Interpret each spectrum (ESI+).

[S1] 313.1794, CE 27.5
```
147.080 Th / 100 (C10H11O+)
161.096 Th / 51 (C11H13O+)
223.112 Th / 27 (C16H15O+)
185.096 Th / 21 (C13H13O+)
91.054 Th / 21 (C7H7+)
105.070 Th / 21 (C8H9+)
119.086 Th / 20 (C9H11+)
225.127 Th / 19 (C16H17O+)
159.080 Th / 19 (C11H11O+)
295.225 Th / 19
211.111 Th / 18 (C15H15O+)
295.170 Th / 18 (C20H23O2+)
146.072 Th / 17 (C10H10O+•)
67.054 Th / 15 (C5H7+)
81.070 Th / 15 (C6H9+)
267.173 Th / 14 (C19H23O+)
55.054 Th / 13 (C4H7+)
107.085 Th / 13 (C8H11+)
93.070 Th / 13 (C7H9+)
197.096 Th / 13 (C14H13O+)
121.065 Th / 12 (C8H9O+)
133.101 Th / 11 (C10H13+)
132.057 Th / 11 (C9H8O+•)
99.044 Th / 11 (C5H7O2+)
213.091 Th / 10 (C14H13O2+)
173.096 Th / 10 (C12H13O+)
313.179 Th / 10 (C20H25O3+ (precursor))
79.054 Th / 10 (C6H7+)
```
Ion formula C20H25O3+; adduct and structure open.

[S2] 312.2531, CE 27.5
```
71.085 Th / 100 (C5H11+)
99.080 Th / 57 (C6H11O+)
95.085 Th / 46 (C7H11+)
215.164 Th / 39 (C12H23O3+)
214.179 Th / 37 (C12H24NO2+)
81.070 Th / 28 (C6H9+)
69.070 Th / 20 (C5H9+)
109.101 Th / 17 (C8H13+)
56.965 Th / 13
121.101 Th / 12 (C9H13+)
79.054 Th / 12 (C6H7+)
55.055 Th / 11 (C4H7+)
67.054 Th / 7 (C5H7+)
83.085 Th / 7 (C6H11+)
93.070 Th / 7 (C7H9+)
151.148 Th / 6 (C11H19+)
312.253 Th / 6 (C18H34NO3+ (precursor))
161.012 Th / 5
197.153 Th / 5 (C12H21O2+)
71.049 Th / 5 (C4H7O+)
143.002 Th / 4
295.228 Th / 4
119.085 Th / 4
233.976 Th / 4
105.070 Th / 3
193.183 Th / 3
122.996 Th / 3
134.996 Th / 3
```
Ion formula C18H34NO3+; adduct and structure open.

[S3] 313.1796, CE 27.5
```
313.179 Th / 100 (C20H25O3+ (precursor))
119.085 Th / 58 (C9H11+)
133.101 Th / 28 (C10H13+)
241.122 Th / 25 (C16H17O2+)
131.085 Th / 19 (C10H11+)
171.116 Th / 17 (C13H15+)
105.070 Th / 17 (C8H9+)
223.112 Th / 17 (C16H15O+)
145.101 Th / 16 (C11H13+)
55.055 Th / 15 (C4H7+)
169.101 Th / 15 (C13H13+)
195.116 Th / 15 (C15H15+)
55.018 Th / 15 (C3H3O+)
69.070 Th / 15 (C5H9+)
79.054 Th / 14 (C6H7+)
81.070 Th / 14 (C6H9+)
197.096 Th / 14 (C14H13O+)
91.054 Th / 14 (C7H7+)
67.054 Th / 13 (C5H7+)
95.085 Th / 12 (C7H11+)
143.085 Th / 12 (C11H11+)
173.096 Th / 11 (C12H13O+)
225.164 Th / 11 (C17H21+)
156.093 Th / 11 (C12H12+•)
57.070 Th / 11 (C4H9+)
157.101 Th / 10 (C12H13+)
295.168 Th / 10 (C20H23O2+)
173.132 Th / 10 (C13H17+)
```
Ion formula C20H25O3+; adduct and structure open.

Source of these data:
Study organism: Manihot esculenta
Mass spectrometer: Q Exactive
Dataset: Reference metabolome of Manihot esculenta, several tissues, redundant spectra removed
